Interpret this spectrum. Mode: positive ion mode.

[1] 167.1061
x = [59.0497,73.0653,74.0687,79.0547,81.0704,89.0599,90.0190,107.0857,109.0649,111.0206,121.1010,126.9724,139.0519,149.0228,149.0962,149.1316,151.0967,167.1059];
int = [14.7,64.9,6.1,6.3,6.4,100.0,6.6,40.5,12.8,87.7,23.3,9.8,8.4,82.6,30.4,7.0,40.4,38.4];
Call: Ion formula C10H15O2+; adduct and structure open. Retention time: 587 s.
Assigned peaks: m/z 59.0497 C3H7O+ (loss of C7H8O); m/z 73.0653 C4H9O+ (loss of C6H6O); m/z 79.0547 C6H7+ (loss of C4H8O2); m/z 81.0704 C6H9+ (loss of C4H6O2); m/z 107.0857 C8H11+ (loss of C2H4O2); m/z 109.0649 C7H9O+ (loss of C3H6O); m/z 121.1010 C9H13+ (loss of CH2O2); m/z 149.0962 C10H13O+ (loss of H2O); m/z 167.1059 C10H15O2+ precursor

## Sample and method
Organisms in the study include: Bacteria, Fungi
Acquired on: Q Exactive Plus
Study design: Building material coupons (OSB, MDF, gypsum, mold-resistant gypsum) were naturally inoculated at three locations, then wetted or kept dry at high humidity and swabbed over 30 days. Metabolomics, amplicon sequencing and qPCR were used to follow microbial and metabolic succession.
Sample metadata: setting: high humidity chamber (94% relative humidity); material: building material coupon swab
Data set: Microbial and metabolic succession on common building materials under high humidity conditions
Tags: metabolomics, built environment
Accession: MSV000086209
